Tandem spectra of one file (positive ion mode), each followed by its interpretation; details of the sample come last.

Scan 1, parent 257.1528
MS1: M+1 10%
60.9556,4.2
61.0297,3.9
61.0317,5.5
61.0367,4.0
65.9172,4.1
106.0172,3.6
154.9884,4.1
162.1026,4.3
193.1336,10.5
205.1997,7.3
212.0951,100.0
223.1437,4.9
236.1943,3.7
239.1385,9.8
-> Unassigned. It comes off at 1161 s. CE 35.

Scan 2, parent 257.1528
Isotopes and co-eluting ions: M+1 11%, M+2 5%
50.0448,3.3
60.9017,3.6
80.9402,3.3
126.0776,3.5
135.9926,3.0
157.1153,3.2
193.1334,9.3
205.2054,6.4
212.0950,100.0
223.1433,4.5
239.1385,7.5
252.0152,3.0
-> No annotation. It comes off at 1171 s. CE 35.

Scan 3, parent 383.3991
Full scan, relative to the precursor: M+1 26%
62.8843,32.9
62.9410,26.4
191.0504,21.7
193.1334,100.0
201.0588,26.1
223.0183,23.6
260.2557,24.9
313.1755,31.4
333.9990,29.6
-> No annotation. It comes off at 1190 s. CE 35.

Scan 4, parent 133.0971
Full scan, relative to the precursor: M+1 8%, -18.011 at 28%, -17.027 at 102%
52.0552,18.0
59.8892,21.4
62.0806,16.9
70.0313,17.5
70.0639,17.8
70.0657,100.0 C4H8N+ loss of CH5NO2
70.0851,17.4
70.0895,31.5
78.9743,15.4
78.9770,14.8
83.1055,21.3
91.0862,17.7 C3H11N2O+ loss of C2H2O
116.0709,78.8 C5H10NO2+ loss of NH3
-> The ion is C5H13N2O2+. It comes off at 1201 s. CE 35.
Possible structures (probability): Ornithine, NCCCC(N)C(=O)O as [M+H]+ 19%; 2-imino-3-methylbutanoic acid, CC(C)C(=N)C(=O)O as [M+NH4]+ 6%; 4-amino-2-methoxybutanamide, COC(CCN)C(N)=O as [M+H]+ 4%; other 71%

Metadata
Organism: Bacteroides fragilis
MS platform: Thermo Q-Exactive HF
Study design: Stable isotope-resolved metabolomics of polyamine biosynthesis by gut microbes. Fecal microbes from healthy humans and mice, and single Bacteroides strains, were incubated anaerobically with 13C-labelled inulin. Human and mouse microbiomes are compared.
Strain: ATCC 25285
Treatment: 13C-labelled inulin tracer
Material: microbial cells
Method: HILIC-HRMS
Time: 24 h
Study: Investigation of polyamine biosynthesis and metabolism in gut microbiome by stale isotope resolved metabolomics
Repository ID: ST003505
